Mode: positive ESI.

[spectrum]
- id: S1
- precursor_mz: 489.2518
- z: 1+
1) (326.2095,3)
2) (245.1289,100) = C14H17N2O2+
3) (217.1338,6) = C13H17N2O+
4) (173.1289,3)
5) (154.0740,3)
6) (120.0809,18) = C8H10N+
7) (116.0708,3)
8) (102.0915,10) = C5H12NO+
9) (86.0967,7) = C5H12N+
10) (70.0655,41) = C4H8N+
ID: The ion is C28H33N4O4+. Likely class: Carboxylic acids and derivatives. It comes off at 6.2 min.

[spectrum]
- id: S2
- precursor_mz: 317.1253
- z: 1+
1) (317.1253,9) = precursor
2) (299.1143,100) = C15H15N4O3+ (loss of H2O)
3) (285.0984,12) = C14H13N4O3+ (loss of CH4O)
4) (274.1193,10) = C14H16N3O3+ (loss of HNCO)
5) (271.1282,3)
6) (268.0960,3)
7) (230.1290,2)
8) (228.1136,17) = C13H14N3O+ (loss of C2H3NO3)
9) (214.0978,10) = C12H12N3O+
10) (198.1025,6) = C12H12N3+
11) (197.0953,3)
12) (196.0866,3)
13) (189.0742,5)
14) (188.0711,3)
15) (183.0921,2)
16) (159.0916,3)
17) (131.0686,2)
18) (130.0653,3)
ID: Likely formula C15H16N4O4 ([M+H]+, ion C15H17N4O4+). Likely class: Pteridines and derivatives. It comes off at 6.2 min.

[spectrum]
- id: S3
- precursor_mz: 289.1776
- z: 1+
1) (243.1491,2)
2) (172.0971,15) = C8H14NO3+
3) (144.1021,100) = C7H14NO2+
4) (118.0864,25) = C5H12NO2+
5) (72.0812,49) = C4H10N+
ID: Likely formula C13H24N2O5 ([M+H]+, ion C13H25N2O5+). It comes off at 5.4 min.

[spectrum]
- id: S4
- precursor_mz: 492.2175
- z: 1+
1) (474.2070,3)
2) (446.2140,4) = C19H32N3O9+ (loss of CH2O2)
3) (428.2004,5)
4) (368.1815,4)
5) (361.1248,2)
6) (333.1297,4)
7) (315.1189,9) = C13H19N2O7+
8) (297.1080,3)
9) (273.1082,6) = C11H17N2O6+
10) (265.0823,4)
11) (255.0982,9) = C11H15N2O5+
12) (242.1029,7) = C11H16NO5+
13) (224.0924,8) = C11H14NO4+
14) (205.1187,60) = C8H17N2O4+
15) (196.0969,20) = C10H14NO3+
16) (182.0813,3)
17) (163.1078,8) = C6H15N2O3+
18) (159.1131,12) = C7H15N2O2+
19) (145.0974,17) = C6H13N2O2+
20) (142.0864,18) = C7H12NO2+
21) (141.1024,2)
22) (136.0760,3)
23) (132.1022,4)
24) (130.0868,3)
25) (128.0707,5) = C6H10NO2+
26) (128.0344,18) = C5H6NO3+
27) (116.0710,3)
28) (100.0758,100) = C5H10NO+
29) (86.0966,22) = C5H12N+
30) (86.0601,2)
31) (84.0810,4) = C5H10N+
32) (84.0446,2)
33) (82.0655,3)
34) (73.0845,2)
35) (72.0812,19) = C4H10N+
36) (70.0656,14) = C4H8N+
ID: Likely formula C20H33N3O11 ([M+H]+, ion C20H34N3O11+). Likely class: Carboxylic acids and derivatives. It comes off at 6.0 min.
Possible structures for C20H33N3O11 [M+H]+ (probability): 6% CC(=O)N(O)CCCCC(NC(=O)CC(O)(CC(=O)NC(CC(C)C)C(=O)O)C(=O)O)C(=O)O (in silico); 4% CC(=O)N(O)CCCCC(NC(=O)CC(O)(CC(=O)O)C(=O)NC(CC(C)C)C(=O)O)C(=O)O (in silico); 90% not listed

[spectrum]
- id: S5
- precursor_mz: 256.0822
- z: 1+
1) (256.0819,6) = precursor
2) (238.0713,6) = C11H12NO5+ (loss of H2O)
3) (224.0558,3)
4) (196.0607,4)
5) (191.9718,8)
6) (137.0235,100) = C7H5O3+
7) (132.9584,3)
8) (120.0657,85) = C4H10NO3+
9) (102.0551,24) = C4H8NO2+
10) (60.0449,16) = C2H6NO+
ID: Putatively methyl 2-[(2,3-dihydroxybenzoyl)amino]-3-hydroxypropanoate (C11H13NO6, [M+H]+): COC(=O)C(CO)N=C(O)c1cccc(O)c1O. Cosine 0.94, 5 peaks. It comes off at 5.0 min.

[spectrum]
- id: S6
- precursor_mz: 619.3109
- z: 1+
1) (488.2507,5) = C24H34N5O6+
2) (460.2549,7)
3) (415.2193,13) = C18H31N4O7+
4) (363.7365,3)
5) (346.9641,3)
6) (341.1832,6) = C15H25N4O5+
7) (309.0655,3)
8) (284.1606,36) = C13H22N3O4+
9) (256.1656,11) = C12H22N3O3+
10) (245.1478,6)
11) (244.1296,4) = C10H18N3O4+
12) (213.1239,7) = C10H17N2O3+
13) (209.1300,3)
14) (205.0978,4)
15) (188.1029,20) = C7H14N3O3+
16) (177.1027,8) = C10H13N2O+
17) (171.0766,100) = C7H11N2O3+
18) (143.1172,3)
19) (143.0817,24) = C6H11N2O2+
20) (132.0656,22) = C5H10NO3+
21) (129.1024,4)
22) (120.0810,21) = C8H10N+
23) (116.0712,5) = C5H10NO2+
24) (110.0714,3)
25) (86.0966,40) = C5H12N+
26) (86.0602,28) = C4H8NO+
27) (84.0810,6) = C5H10N+
28) (84.0446,6) = C4H6NO+
29) (72.0811,6) = C4H10N+
30) (71.0690,4)
31) (70.0655,42) = C4H8N+
32) (68.0499,3)
33) (62.0358,2)
34) (60.0449,3)
ID: Likely formula C29H42N6O9 ([M+H]+, ion C29H43N6O9+). It comes off at 5.5 min.
Possible structures for C29H42N6O9 [M+H]+ (probability): 12% CC(C)CC(NC(=O)CNC(=O)C1CC(O)CN1C(=O)C(Cc1ccccc1)NC(=O)CN)C(=O)N1CC(O)CC1C(=O)O (in silico); 3% CCC(C)C(NC(=O)CNC(=O)C1CC(O)CN1C(=O)C(Cc1ccccc1)NC(=O)CN)C(=O)N1CC(O)CC1C(=O)O (in silico); 85% not listed

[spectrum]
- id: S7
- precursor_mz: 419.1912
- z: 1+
1) (419.1904,92) = precursor
2) (306.1419,4) = C13H21N3NaO4+
3) (306.1321,3)
4) (306.1065,100) = C12H17N3NaO5+
5) (263.1389,8) = C14H19N2O3+
6) (213.1231,10) = C10H17N2O3+
7) (209.0535,10) = C7H10N2NaO4+
8) (197.1283,3)
9) (169.1344,3)
10) (166.0865,5) = C9H12NO2+
11) (159.0770,4) = C6H11N2O3+
12) (158.8660,2)
13) (141.0659,3)
14) (130.0502,3)
15) (129.1022,6) = C6H13N2O+
16) (120.0811,18) = C8H10N+
17) (116.0711,10) = C5H10NO2+
18) (115.0874,2)
19) (110.0713,9) = C5H8N3+
20) (102.0551,3)
21) (91.8918,5)
22) (91.8861,5)
23) (86.0967,13) = C5H12N+
24) (86.0602,3)
25) (84.0810,6) = C5H10N+
26) (74.9338,2)
27) (72.0811,20) = C4H10N+
28) (70.0655,53) = C4H8N+
29) (70.0293,2)
ID: Likely formula C18H28N4O6 ([M+Na]+, ion C18H28N4NaO6+). It comes off at 5.2 min.

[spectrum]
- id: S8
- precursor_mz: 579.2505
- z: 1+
1) (329.1354,2) = C14H21N2O7+
2) (301.1972,2)
3) (273.1105,4)
4) (265.0827,3) = C12H13N2O5+
5) (255.0976,9) = C11H15N2O5+
6) (219.1344,24) = C9H19N2O4+
7) (205.1186,31) = C8H17N2O4+
8) (201.1243,7) = C9H17N2O3+
9) (173.1291,5) = C8H17N2O2+
10) (163.1080,10) = C6H15N2O3+
11) (159.1131,5) = C7H15N2O2+
12) (156.1021,11) = C8H14NO2+
13) (145.0974,19) = C6H13N2O2+
14) (142.0864,11) = C7H12NO2+
15) (136.0762,2)
16) (130.0868,3) = C6H12NO2+
17) (129.1022,2)
18) (128.0707,10) = C6H10NO2+
19) (128.0348,2) = C5H6NO3+
20) (127.0866,2) = C6H11N2O+
21) (120.0809,5)
22) (116.0707,3)
23) (110.0604,2) = C6H8NO+
24) (100.0758,100) = C5H10NO+
25) (86.0967,7)
26) (86.0602,2)
27) (84.0809,6) = C5H10N+
28) (84.0446,2)
29) (82.0653,6) = C5H8N+
30) (72.0812,4)
31) (70.0655,13)
32) (56.0501,2)
ID: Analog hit: Aerobactin | CC(=O)N(O)CCCCC(NC(=O)CC(O)(CC(=O)NC(CCCCN(O)C(C)=O)C(=O)O)C(=O)O)C(=O)O | [M+H]+ | delta +14.0157 | +CH2. 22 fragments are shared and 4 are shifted. Ion C23H39N4O13+, neutral C23H38N4O13. Treat the relationship as a lead only. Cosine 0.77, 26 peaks. It comes off at 5.3 min.

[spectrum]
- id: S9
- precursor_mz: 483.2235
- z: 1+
1) (483.2242,14) = precursor
2) (476.9769,2)
3) (336.1558,46) = C16H22N3O5+
4) (318.1454,3)
5) (261.1241,16) = C14H17N2O3+
6) (233.1290,20) = C13H17N2O2+
7) (223.1075,14) = C11H15N2O3+
8) (215.1393,8) = C10H19N2O3+
9) (189.0869,3)
10) (184.0725,3)
11) (183.1485,2)
12) (177.1025,6) = C10H13N2O+
13) (171.0766,37) = C7H11N2O3+
14) (166.0866,14) = C9H12NO2+
15) (143.0817,33) = C6H11N2O2+
16) (142.0499,3)
17) (129.1025,3)
18) (120.0809,60) = C8H10N+
19) (116.0704,4)
20) (114.0552,4)
21) (91.8893,4)
22) (86.0966,13) = C5H12N+
23) (86.0602,100) = C4H8NO+
24) (84.0448,3)
25) (72.0811,6) = C4H10N+
26) (70.0655,39) = C4H8N+
27) (68.0499,7) = C4H6N+
ID: Likely formula C25H30N4O6 ([M+H]+, ion C25H31N4O6+). Likely class: Carboxylic acids and derivatives. It comes off at 5.7 min.
Possible structures for C25H30N4O6 [M+H]+ (probability): 21% NC(Cc1ccccc1)C(=O)N1CC(O)CC1C(=O)NCC(=O)NC(Cc1ccccc1)C(=O)O (in silico); 79% not listed

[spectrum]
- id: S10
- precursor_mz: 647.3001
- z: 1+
1) (505.4590,2)
2) (419.2028,2)
3) (282.1442,5) = C13H20N3O4+
4) (233.1299,3)
5) (227.1021,2)
6) (211.1081,8) = C10H15N2O3+
7) (203.1028,100) = C8H15N2O4+
8) (185.0927,3)
9) (171.0767,2)
10) (169.1335,4) = C9H17N2O+
11) (136.0759,88) = C8H10NO+
12) (129.1026,2)
13) (120.0809,6) = C8H10N+
14) (116.0707,4)
15) (110.0714,12) = C5H8N3+
16) (91.8885,3)
17) (91.0549,3)
18) (86.0966,7) = C5H12N+
19) (86.0602,2)
20) (84.0813,2)
21) (72.0812,5) = C4H10N+
22) (70.0655,75) = C4H8N+
ID: The ion is C30H43N6O10+. Likely class: Polypeptides. It comes off at 5.9 min.

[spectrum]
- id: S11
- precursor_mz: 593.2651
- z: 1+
1) (301.1020,3)
2) (273.1087,5) = C11H17N2O6+
3) (265.0826,3)
4) (255.0983,11) = C11H15N2O5+
5) (233.1502,20) = C10H21N2O4+
6) (219.1336,3)
7) (205.1187,27) = C8H17N2O4+
8) (187.1082,2)
9) (170.1180,5) = C9H16NO2+
10) (163.1080,17) = C6H15N2O3+
11) (159.1130,5) = C7H15N2O2+
12) (145.0974,25) = C6H13N2O2+
13) (142.0864,11) = C7H12NO2+
14) (130.0864,4)
15) (129.1026,2)
16) (128.0704,11) = C6H10NO2+
17) (127.0869,3)
18) (120.0808,2)
19) (116.0706,3)
20) (110.0602,3)
21) (100.0758,100) = C5H10NO+
22) (86.0966,7) = C5H12N+
23) (84.0810,6) = C5H10N+
24) (84.0447,2)
25) (82.0654,6) = C5H8N+
26) (72.0813,4)
27) (70.0656,15) = C4H8N+
28) (56.0500,3)
ID: The ion is C24H41N4O13+. Likely class: Carboxylic acids and derivatives. It comes off at 5.8 min.

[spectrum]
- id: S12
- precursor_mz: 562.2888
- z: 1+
1) (562.2891,5) = precursor
2) (541.6116,4)
3) (431.2294,16) = C22H31N4O5+
4) (403.2351,30)
5) (344.1790,5) = C10H26N5O8+
6) (318.1450,38) = C16H20N3O4+
7) (284.1609,36) = C13H22N3O4+
8) (261.1235,21) = C14H17N2O3+
9) (256.1653,18) = C12H22N3O3+
10) (246.1144,4)
11) (245.1486,5)
12) (233.1287,21) = C13H17N2O2+
13) (233.0925,4) = C12H13N2O3+
14) (171.0766,100) = C7H11N2O3+
15) (143.1188,6) = C7H15N2O+
16) (143.0816,24) = C6H11N2O2+
17) (132.0657,44) = C5H10NO3+
18) (130.0661,4)
19) (129.1022,8) = C6H13N2O+
20) (123.8832,4)
21) (120.0809,66) = C8H10N+
22) (116.0710,6) = C5H10NO2+
23) (114.0553,6) = C5H8NO2+
24) (110.0715,5) = C5H8N3+
25) (86.0967,56) = C5H12N+
26) (86.0603,59) = C4H8NO+
27) (84.0809,10) = C5H10N+
28) (84.0446,10) = C4H6NO+
29) (75.0133,3)
30) (74.0604,3)
31) (72.0812,12) = C4H10N+
32) (70.0655,58) = C4H8N+
33) (66.9838,3)
ID: Likely formula C27H39N5O8 ([M+H]+, ion C27H40N5O8+). Likely class: Carboxylic acids and derivatives. It comes off at 5.4 min.

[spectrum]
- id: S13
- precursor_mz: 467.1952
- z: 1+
1) (467.1971,16) = precursor
2) (367.8555,2)
3) (336.1557,73) = C16H22N3O5+
4) (336.1139,3)
5) (320.1281,3)
6) (302.1169,7)
7) (254.1147,3)
8) (245.0949,12)
9) (223.1078,18) = C11H15N2O3+
10) (217.1001,12) = C9H17N2O2S+
11) (197.0917,11) = C9H13N2O3+
12) (189.0875,5) = C7H13N2O4+
13) (177.1026,6) = C10H13N2O+
14) (171.0767,49) = C7H11N2O3+
15) (169.0980,2)
16) (166.0867,16) = C9H12NO2+
17) (143.0817,35) = C6H11N2O2+
18) (136.0748,4)
19) (129.1023,4)
20) (120.0809,18) = C8H10N+
21) (116.0707,2)
22) (114.0550,3)
23) (110.0715,5) = C5H8N3+
24) (104.0529,61) = C4H10NS+
25) (91.8891,3)
26) (86.0965,12) = C5H12N+
27) (86.0602,100) = C4H8NO+
28) (84.0810,4) = C5H10N+
29) (84.0446,3)
30) (72.0812,9) = C4H10N+
31) (70.0656,19) = C4H8N+
32) (68.0499,6) = C4H6N+
33) (61.0112,6) = C2H5S+
34) (56.0501,23) = C3H6N+
ID: Likely formula C21H30N4O6S ([M+H]+, ion C21H31N4O6S+). It comes off at 4.9 min.
Possible structures for C21H30N4O6S [M+H]+ (probability): 22% CSCCC(N)C(=O)N1CC(O)CC1C(=O)NCC(=O)NC(Cc1ccccc1)C(=O)O (in silico); 78% not listed

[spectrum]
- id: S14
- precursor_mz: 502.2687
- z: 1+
1) (502.2683,8) = precursor
2) (387.2030,53) = C20H27N4O4+
3) (369.1917,32) = C20H25N4O3+
4) (359.2084,10) = C19H27N4O3+
5) (342.1820,3)
6) (304.1671,11)
7) (263.1392,44) = C14H19N2O3+
8) (259.0922,4)
9) (258.1608,3)
10) (248.0966,2)
11) (241.1340,7) = C15H17N2O+
12) (240.1347,44) = C11H18N3O3+
13) (231.1493,10) = C14H19N2O+
14) (222.1241,36) = C11H16N3O2+
15) (197.1292,3)
16) (195.1126,3)
17) (194.1302,2)
18) (187.1074,4) = C8H15N2O3+
19) (186.1286,3)
20) (185.0570,2)
21) (184.0736,7)
22) (139.0869,7) = C7H11N2O+
23) (130.0498,4) = C5H8NO3+
24) (129.1024,100) = C6H13N2O+
25) (120.0809,76) = C8H10N+
26) (116.0707,96) = C5H10NO2+
27) (104.1071,3)
28) (103.0582,3)
29) (102.0549,5) = C4H8NO2+
30) (91.8905,3)
31) (86.0967,20) = C5H12N+
32) (86.0602,5) = C4H8NO+
33) (84.0810,45) = C5H10N+
34) (84.0447,11) = C4H6NO+
35) (72.0811,12) = C4H10N+
36) (70.0655,50) = C4H8N+
ID: Likely formula C25H35N5O6 ([M+H]+, ion C25H36N5O6+). It comes off at 4.8 min.
Possible structures for C25H35N5O6 [M+H]+ (probability): 20% NCCCCC(NC(=O)C1CCC(=O)N1)C(=O)NC(Cc1ccccc1)C(=O)N1CCCC1C(=O)O (in silico); 80% not listed

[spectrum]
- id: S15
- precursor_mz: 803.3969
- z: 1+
1) (761.9586,5)
2) (571.7832,5)
3) (470.2125,5)
4) (445.2930,5)
5) (429.1936,5)
6) (403.2337,8)
7) (373.9162,5)
8) (373.1710,23)
9) (318.1458,15)
10) (303.2620,5) = C12H31N8O+
11) (302.9741,5)
12) (284.1620,10)
13) (261.1244,16) = C14H17N2O3+
14) (260.1259,16) = C11H14N7O+
15) (256.1665,14) = C12H22N3O3+
16) (242.1132,6) = C10H16N3O4+
17) (233.1303,14)
18) (229.1552,5) = C11H21N2O3+
19) (203.1028,100) = C8H15N2O4+
20) (171.0767,59) = C7H11N2O3+
21) (155.0820,11) = C7H11N2O2+
22) (143.0819,21) = C6H11N2O2+
23) (127.0871,10) = C6H11N2O+
24) (120.0809,46) = C8H10N+
25) (110.0718,8) = C5H8N3+
26) (91.8896,9)
27) (86.0966,21) = C5H12N+
28) (86.0602,45) = C4H8NO+
29) (84.0449,13) = C4H6NO+
30) (72.0811,6) = C4H10N+
31) (70.0656,78) = C4H8N+
ID: Likely formula C37H54N8O12 ([M+H]+, ion C37H55N8O12+). It comes off at 5.3 min.

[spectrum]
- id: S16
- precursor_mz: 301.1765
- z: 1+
1) (186.1134,2)
2) (158.1178,35) = C8H16NO2+
3) (116.0707,100) = C5H10NO2+
4) (86.0966,16) = C5H12N+
5) (70.0655,17) = C4H8N+
ID: Likely formula C14H24N2O5 ([M+H]+, ion C14H25N2O5+). It comes off at 6.1 min.
Possible structures for C14H24N2O5 [M+H]+ (probability): 14% CCC(C)C(NC(=O)C(C)O)C(=O)N1CCCC1C(=O)O (in silico); 86% not listed

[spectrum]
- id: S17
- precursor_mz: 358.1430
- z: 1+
1) (215.0849,4)
2) (167.0817,30) = C8H11N2O2+
3) (116.0707,100) = C5H10NO2+
4) (104.0530,2)
5) (86.0966,2)
6) (84.0445,2)
7) (70.0655,21) = C4H8N+
8) (56.0501,3)
ID: Likely formula C15H23N3O5S ([M+H]+, ion C15H24N3O5S+). It comes off at 5.1 min.
Possible structures (probability): 20% CSCCC(NC(=O)C1CCC(=O)N1)C(=O)N1CCCC1C(=O)O as [M+H]+ (in silico); 5% Glu-Met-Pro, CSCCC(NC(=O)C(N)CCC(=O)O)C(=O)N1CCCC1C(=O)O as [M+H-H2O]+; 75% not listed

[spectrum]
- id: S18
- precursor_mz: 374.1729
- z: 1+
1) (238.1554,4) = C12H20N3O2+
2) (225.1243,3)
3) (215.1394,3)
4) (209.0922,17) = C10H13N2O3+
5) (197.1287,39) = C10H17N2O2+
6) (181.0973,26) = C9H13N2O2+
7) (169.1336,2)
8) (166.0864,31) = C9H12NO2+
9) (150.0586,100) = C5H12NO2S+
10) (133.0320,40) = C5H9O2S+
11) (129.0660,15) = C5H9N2O2+
12) (120.0809,39) = C8H10N+
13) (116.0708,6) = C5H10NO2+
14) (104.0530,44) = C4H10NS+
15) (102.0551,5) = C4H8NO2+
16) (91.8873,3)
17) (86.0966,23) = C5H12N+
18) (84.0446,15) = C4H6NO+
19) (72.0813,3)
20) (70.0655,45) = C4H8N+
21) (69.0704,3)
22) (56.0501,13) = C3H6N+
ID: The ion is C16H28N3O5S+. It comes off at 6.0 min.

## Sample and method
Source: Bacteroides thetaiotaomicron
MS platform: Q Exactive
Sample: method: C18 reverse phase, positive mode, Q Exactive; extract: C18 SPE, methanol-water (1:1); medium: PSB; treatment: Beef extract; time: 72 h; strain: VPI-5482
Study: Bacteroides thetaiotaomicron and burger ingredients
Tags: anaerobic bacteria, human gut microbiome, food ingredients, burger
